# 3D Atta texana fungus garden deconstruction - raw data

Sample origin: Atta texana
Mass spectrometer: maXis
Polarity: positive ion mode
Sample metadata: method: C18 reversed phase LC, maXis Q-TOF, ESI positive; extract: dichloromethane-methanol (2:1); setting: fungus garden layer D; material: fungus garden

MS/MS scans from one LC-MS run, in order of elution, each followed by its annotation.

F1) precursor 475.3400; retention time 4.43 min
109.101 439 C8H13+
121.100 493
135.117 570
137.133 799 C10H17+
143.085 456 C11H11+
145.103 595
147.118 999
159.116 884 C12H15+
161.135 460
173.096 409 C12H13O+
173.132 526 C13H17+
175.111 486 C12H15O+
175.147 458 C13H19+
189.127 466 C13H17O+
197.130 421
199.110 479
201.128 513
201.165 494
223.145 473
301.178 399 C19H25O3+ (C10H22O2 lost)
309.186 392
473.251 681
Result: Ion formula C29H47O5+; adduct and structure open.

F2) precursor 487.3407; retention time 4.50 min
107.086 322 C8H11+
109.102 423 C8H13+
119.086 364 C9H11+
121.101 330
123.116 339 C9H15+
133.100 359
145.100 489
147.116 341
159.116 483
161.133 418 C12H17+
173.134 405
175.112 290 C12H15O+
175.147 534 C13H19+
187.148 980 C14H19+
201.163 322 C15H21+
203.141 450
205.159 373 C14H21O+
221.154 780 C14H21O2+
249.148 383 C15H21O3+
451.321 342 C30H43O3+ (2 H2O lost)
469.331 421 C30H45O4+ (H2O lost)
487.341 999 precursor
Result: Tentative composition C30H47O5+.

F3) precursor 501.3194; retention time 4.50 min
121.102 214
135.118 143
147.115 147
159.117 214 C12H15+
161.132 227 C12H17+
173.131 302 C13H17+
175.112 142 C12H15O+
175.146 147
185.134 206
187.149 177
189.092 145
189.127 230 C13H17O+
197.133 144 C15H17+
199.111 155 C14H15O+
199.146 183
203.145 141
215.146 161
217.156 164
231.138 173 C15H19O2+
465.299 234 C30H41O4+ (2 H2O lost)
483.312 292 C30H43O5+ (H2O lost)
501.320 999 precursor
Result: Ion formula C30H45O6+; adduct and structure open.

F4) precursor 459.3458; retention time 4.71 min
95.086 240 C7H11+
109.064 142 C7H9O+
109.101 238 C8H13+
119.086 179 C9H11+
121.101 246
123.081 146 C8H11O+
133.101 256
135.118 141
137.132 999 C10H17+
138.136 156
145.103 184
159.116 235 C12H15+
161.099 145
161.132 157 C12H17+
171.116 282
173.135 149
185.131 241
211.149 159 C16H19+
231.139 153 C15H19O2+
237.162 185
283.166 155
339.232 198
Result: Ion formula C29H47O4+; adduct and structure open.

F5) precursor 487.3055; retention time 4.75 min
95.086 354 C7H11+
109.102 379 C8H13+
121.101 327
123.117 324 C9H15+
131.086 592 C10H11+
133.102 608
145.101 389
155.142 999 C10H19O+
157.101 383 C12H13+
159.117 532 C12H15+
171.117 378 C13H15+
173.133 410 C13H17+
185.133 538 C14H17+
187.147 536 C14H19+
227.106 317 C15H15O2+
241.159 321 C17H21O+
251.143 331 C18H19O+
259.132 360 C16H19O3+
287.236 455 C20H31O+
395.293 410 C27H39O2+ (C2H4O4 lost)
423.290 650 C28H39O3+ (CH2O2 + H2O lost)
441.301 325 C28H41O4+ (CH2O2 lost)
Result: Ion formula C29H43O6+; adduct and structure open.

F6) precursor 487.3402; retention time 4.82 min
107.086 309 C8H11+
109.102 264
121.101 387
133.101 331
135.116 344
147.116 381
159.117 306 C12H15+
173.133 480 C13H17+
175.149 527
185.133 265 C14H17+
187.149 334
189.164 362 C14H21+
215.141 277
231.139 254 C15H19O2+
233.151 286
423.326 410 C29H43O2+ (CH2O2 + H2O lost)
441.330 388
451.320 261 C30H43O3+ (2 H2O lost)
469.331 999 C30H45O4+ (H2O lost)
470.335 365
485.325 252
487.340 668 precursor
Result: Ion formula C30H47O5+; adduct and structure open.

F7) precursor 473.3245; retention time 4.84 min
109.102 682 C8H13+
121.102 467
131.084 447
133.100 811
135.079 530
135.117 725
145.101 823
147.116 848
149.095 999 C10H13O+
149.133 548 C11H17+
159.117 452 C12H15+
161.132 557 C12H17+
175.150 792
187.147 761 C14H19+
189.165 641
201.127 452 C14H17O+
201.163 637 C15H21+
203.145 496
213.162 489
215.141 498
217.158 459 C15H21O+
473.323 701 precursor
Result: Ion formula C29H45O5+; adduct and structure open.

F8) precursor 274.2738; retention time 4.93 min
99.045 8
102.091 22 C5H12NO+ (C11H24O lost)
106.086 76 C4H12NO2+ (C12H24 lost)
107.090 15
111.084 11
120.089 9
131.086 16
145.101 15
148.030 10
159.118 19
182.103 10
187.107 9
189.120 13
204.079 12
222.031 8
230.245 22
241.081 8
256.263 218 C16H34NO+ (H2O lost)
257.272 22
258.025 11
267.055 16
274.273 999 precursor
Result: Ion formula C16H36NO2+; adduct and structure open.
Structure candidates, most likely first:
  Palmitic acid, CCCCCCCCCCCCCCCC(=O)O as [M+NH4]+ 23%
  Lauryldiethanolamine, CCCCCCCCCCCCN(CCO)CCO as [M+H]+ 5%
  not listed 72%

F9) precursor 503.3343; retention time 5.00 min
107.086 471 C8H11+
109.103 577
119.086 601 C9H11+
133.103 620
135.080 683 C9H11O+
135.117 588
149.132 573 C11H17+
159.116 778 C12H15+
173.132 685 C13H17+
175.148 999 C13H19+
185.135 543
187.148 883 C14H19+
189.126 471 C13H17O+
189.165 759
201.164 454 C15H21+
203.142 487 C14H19O+
205.159 530 C14H21O+
467.312 758
483.308 558
485.319 499
487.306 476 C29H43O6+ (CH4 lost)
501.278 779
Result: Ion formula C30H47O6+; adduct and structure open.

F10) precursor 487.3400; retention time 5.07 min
109.101 125 C8H13+
119.085 135 C9H11+
121.101 140
133.101 140
135.117 144
147.116 118
149.132 98 C11H17+
159.118 94
161.132 111 C12H17+
173.132 130 C13H17+
175.148 195 C13H19+
187.148 150 C14H19+
189.164 230 C14H21+
203.106 103 C13H15O2+
205.159 160 C14H21O+
215.143 100 C15H19O+
217.158 117 C15H21O+
233.152 200 C15H21O2+
441.335 272 C29H45O3+ (CH2O2 lost)
469.330 200 C30H45O4+ (H2O lost)
485.326 104
487.340 999 precursor
Result: C30H47O5+; most likely C30H46O5 as [M+H]+. No structure assigned. Likely class: Prenol lipids.

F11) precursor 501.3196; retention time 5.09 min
109.102 100 C8H13+
121.104 93
133.102 165
145.101 114
161.132 95 C12H17+
173.096 114 C12H13O+
175.115 97
175.149 117 C13H19+
187.149 137 C14H19+
199.111 115 C14H15O+
201.128 100 C14H17O+
203.142 113 C14H19O+
213.166 95
245.152 95 C16H21O2+
455.315 101 C29H43O4+ (CH2O2 lost)
465.303 116
483.310 215 C30H43O5+ (H2O lost)
485.291 163 C29H41O6+ (CH4 lost)
485.323 156
486.326 96
499.307 112
501.320 999 precursor
Result: Ion formula C30H45O6+; adduct and structure open.

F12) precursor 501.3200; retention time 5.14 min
107.085 203 C8H11+
119.086 228 C9H11+
133.102 330
147.117 373
171.119 207
173.132 496 C13H17+
175.149 493 C13H19+
187.147 356
197.133 246 C15H17+
201.127 260 C14H17O+
203.143 742 C14H19O+
204.146 189
231.139 207
401.297 199
411.288 279 C27H39O3+ (C3H6O3 lost)
455.314 999 C29H43O4+ (CH2O2 lost)
456.318 200
457.293 254 C28H41O5+ (C2H4O lost)
467.310 192
483.306 293
499.298 277
501.314 323
Result: Ion formula C30H45O6+; adduct and structure open.

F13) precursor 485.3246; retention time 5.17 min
121.103 121
133.101 114
135.118 115
145.101 105
161.132 162 C12H17+
173.132 210 C13H17+
175.148 176 C13H19+
187.150 131
189.165 129
191.144 128
205.158 123 C14H21O+
215.143 371 C15H19O+
233.154 280 C15H21O2+
315.193 121
421.310 732 C29H41O2+ (CH2O2 + H2O lost)
422.310 240
439.319 570 C29H43O3+ (CH2O2 lost)
440.322 123
467.314 999 C30H43O4+ (H2O lost)
468.318 279
469.323 124
485.325 244 precursor
Result: C30H45O5+; most likely C30H44O5 as [M+H]+. No structure assigned.
Structure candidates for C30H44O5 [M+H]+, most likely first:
  C=C(C)C1CCC2(C(=O)O)CCC3(C(=O)O)C(CCC4C5(C)CCC(=O)C(C)(C)C5CCC43C)C12 10%
  CC1(C(=O)O)CC(O)C2(C)CCC3(C)C(=CC(=O)C4C5(C)CCC(=O)C(C)(C)C5CCC43C)C2C1 3%
  Propapyriogenin A2, CC1(C)CC2C3=CC(O)C4C5(C)CCC(=O)C(C)(C)C5CCC4(C)C3(C)CCC2(C(=O)O)CC1=O 3%
  not listed 84%

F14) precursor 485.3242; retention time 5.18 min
107.086 290 C8H11+
119.087 229
121.100 324
133.100 281
135.117 243
145.102 254
147.118 335
159.118 308 C12H15+
173.133 337 C13H17+
175.149 352 C13H19+
187.148 447 C14H19+
191.143 232 C13H19O+
203.143 256 C14H19O+
215.143 288 C15H19O+
217.159 231 C15H21O+
233.153 241 C15H21O2+
421.311 644 C29H41O2+ (CH2O2 + H2O lost)
439.321 632 C29H43O3+ (CH2O2 lost)
440.322 261
467.314 999 C30H43O4+ (H2O lost)
468.320 255
485.324 970 precursor
Result: C30H45O5+; most likely C30H44O5 as [M+H]+. No structure assigned.
Structure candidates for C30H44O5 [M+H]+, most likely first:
  C=C(C)C1CCC2(C(=O)O)CCC3(C(=O)O)C(CCC4C5(C)CCC(=O)C(C)(C)C5CCC43C)C12 10%
  CC1(C(=O)O)CC(O)C2(C)CCC3(C)C(=CC(=O)C4C5(C)CCC(=O)C(C)(C)C5CCC43C)C2C1 3%
  Propapyriogenin A2, CC1(C)CC2C3=CC(O)C4C5(C)CCC(=O)C(C)(C)C5CCC4(C)C3(C)CCC2(C(=O)O)CC1=O 3%
  not listed 84%

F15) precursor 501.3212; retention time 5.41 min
109.101 152 C8H13+
147.116 108
161.133 131 C12H17+
165.129 248
173.134 114
189.165 96
193.122 552 C12H17O2+
205.122 117 C13H17O2+
315.232 116 C21H31O2+ (C9H14O4 lost)
355.261 103 C24H35O2+ (C6H10O4 lost)
385.310 477 C26H41O2+ (C4H4O4 lost)
386.313 101
399.323 103 C27H43O2+ (C3H2O4 lost)
427.320 468 C28H43O3+ (C2H2O3 lost)
428.324 98
437.302 127
453.300 113 C29H41O4+ (CH4O2 lost)
455.313 999 C29H43O4+ (CH2O2 lost)
456.318 330
483.309 231 C30H43O5+ (H2O lost)
499.306 127
501.320 741 precursor
Result: C30H45O6+; most likely C30H44O6 as [M+H]+. No structure assigned.

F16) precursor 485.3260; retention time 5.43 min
119.085 28 C9H11+
121.101 25
133.101 27
149.132 30 C11H17+
161.133 30 C12H17+
173.132 65 C13H17+
175.148 46 C13H19+
177.165 24
187.149 30 C14H19+
189.163 32 C14H21+
203.179 31 C15H23+
221.188 31
231.139 38 C15H19O2+
233.154 30 C15H21O2+
421.308 39 C29H41O2+ (CH2O2 + H2O lost)
439.318 28
449.305 24 C30H41O3+ (2 H2O lost)
451.319 30
467.314 186 C30H43O4+ (H2O lost)
468.318 73
469.325 41
485.324 999 precursor
Result: C30H45O5+; most likely C30H44O5 as [M+H]+. No structure assigned.

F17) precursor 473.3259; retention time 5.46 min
107.086 336 C8H11+
119.085 386 C9H11+
121.101 301
133.101 572
135.116 322
147.117 368
149.134 331
161.097 499 C11H13O+
161.133 388 C12H17+
175.149 593 C13H19+
177.088 349
189.162 421
241.160 668
255.137 308 C17H19O2+
269.153 792 C18H21O2+
271.169 999 C18H23O2+
273.148 517 C17H21O3+
273.258 400 C20H33+
287.164 882 C18H23O3+ (C11H22O2 lost)
315.159 303 C19H23O4+ (C10H22O lost)
427.318 384 C28H43O3+ (CH2O2 lost)
455.314 358 C29H43O4+ (H2O lost)
Result: Ion formula C29H45O5+; adduct and structure open.

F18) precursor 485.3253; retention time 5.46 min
121.099 25
145.101 22
147.116 24
161.094 23
161.132 27 C12H17+
173.134 49
175.148 43 C13H19+
185.131 19 C14H17+
187.148 33 C14H19+
189.164 31 C14H21+
201.162 31
203.143 19 C14H19O+
213.126 24
215.140 19
233.155 24 C15H21O2+
403.299 27 C29H39O+ (CH6O4 lost)
421.312 26
449.305 26 C30H41O3+ (2 H2O lost)
467.315 219 C30H43O4+ (H2O lost)
468.317 49
469.322 23
485.326 999 precursor
Result: C30H45O5+; most likely C30H44O5 as [M+H]+. No structure assigned.

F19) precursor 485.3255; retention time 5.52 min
107.085 454 C8H11+
109.102 341 C8H13+
119.086 307 C9H11+
135.117 304
145.100 392
149.096 307 C10H13O+
159.117 438 C12H15+
173.133 522 C13H17+
175.148 619 C13H19+
189.092 422
189.127 366 C13H17O+
189.162 452
203.106 810 C13H15O2+
203.144 359 C14H19O+
231.140 371
235.169 358 C15H23O2+
289.180 370 C18H25O3+ (C12H20O2 lost)
413.301 382
451.316 335
467.315 363 C30H43O4+ (H2O lost)
483.306 557
485.324 999 precursor
Result: Ion formula C30H45O5+; adduct and structure open.

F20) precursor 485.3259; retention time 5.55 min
107.088 38
109.103 52
159.117 34 C12H15+
161.132 56 C12H17+
173.131 65
175.149 69
185.131 42
187.149 61 C14H19+
189.163 48 C14H21+
191.142 35
203.181 33
213.126 50 C15H17O+
217.159 40 C15H21O+
227.140 43
235.170 38 C15H23O2+
317.211 54 C20H29O3+ (C10H16O2 lost)
449.304 80 C30H41O3+ (2 H2O lost)
467.313 192 C30H43O4+ (H2O lost)
468.314 64
469.324 44
483.307 33
485.325 999 precursor
Result: C30H45O5+; most likely C30H44O5 as [M+H]+. No structure assigned.

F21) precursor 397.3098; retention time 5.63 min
107.085 300 C8H11+
109.103 823
119.088 346
133.100 999
135.117 386
145.101 246
147.113 286
161.130 254
173.097 370
173.133 254 C13H17+
175.111 341 C12H15O+
183.116 357 C14H15+
191.106 525 C12H15O2+
197.134 228
201.167 239
203.179 424 C15H23+ (C12H18O2 lost)
211.150 220
245.227 552 C18H29+ (C9H12O2 lost)
271.170 245 C18H23O2+ (C9H18 lost)
285.184 428 C19H25O2+ (C8H16 lost)
379.299 328 C27H39O+ (H2O lost)
397.309 696 precursor
Result: Ion formula C27H41O2+; adduct and structure open.

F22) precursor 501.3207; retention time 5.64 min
135.116 75
147.118 67
165.127 204 C11H17O+
189.164 103 C14H21+
193.122 561 C12H17O2+
194.124 90
205.121 65
213.163 59 C16H21+
315.232 72 C21H31O2+ (C9H14O4 lost)
367.302 112
383.294 68 C26H39O2+ (C4H6O4 lost)
385.310 502 C26H41O2+ (C4H4O4 lost)
386.314 123
399.327 124 C27H43O2+ (C3H2O4 lost)
409.309 88 C28H41O2+ (C2H4O4 lost)
427.320 525 C28H43O3+ (C2H2O3 lost)
428.324 156
437.303 95 C29H41O3+ (CH2O2 + H2O lost)
455.315 999 C29H43O4+ (CH2O2 lost)
456.318 291
483.307 89
501.320 779 precursor
Result: C30H45O6+; most likely C30H44O6 as [M+H]+. No structure assigned.

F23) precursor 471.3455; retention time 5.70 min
119.085 290 C9H11+
121.101 322
133.101 336
135.116 253
147.115 245
149.133 225 C11H17+
159.117 370 C12H15+
173.132 481 C13H17+
175.146 575
185.133 228 C14H17+
187.148 290 C14H19+
189.128 224
189.163 704 C14H21+
201.126 300 C14H17O+
203.141 355
203.180 224 C15H23+
231.175 365 C16H23O+
269.154 250 C18H21O2+
453.334 365 C30H45O3+ (H2O lost)
455.312 255
469.332 298
471.347 999 precursor
Result: Ion formula C30H47O4+; adduct and structure open.

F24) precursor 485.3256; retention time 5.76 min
119.087 39
121.102 64
133.101 51
135.079 41
135.117 46
147.116 38
149.133 68 C11H17+
173.133 76 C13H17+
175.147 85 C13H19+
187.146 62
189.129 51
189.162 39
193.158 59 C13H21O+
203.146 50
215.143 42 C15H19O+
217.156 43
233.153 44 C15H21O2+
451.319 51
467.314 175 C30H43O4+ (H2O lost)
468.319 69
469.321 42
485.325 999 precursor
Result: C30H45O5+; most likely C30H44O5 as [M+H]+. No structure assigned.

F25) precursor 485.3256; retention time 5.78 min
109.102 68 C8H13+
121.101 75
133.101 62
137.133 50 C10H17+
149.098 43
159.116 47
163.152 47
173.132 127 C13H17+
175.112 59 C12H15O+
175.148 79 C13H19+
189.128 52 C13H17O+
189.162 43
199.150 43
201.164 48 C15H21+
203.143 51 C14H19O+
231.138 45 C15H19O2+
233.152 61
235.169 61 C15H23O2+
467.317 204 C30H43O4+ (H2O lost)
468.319 75
469.327 43
485.325 999 precursor
Result: Ion formula C30H45O5+; adduct and structure open.
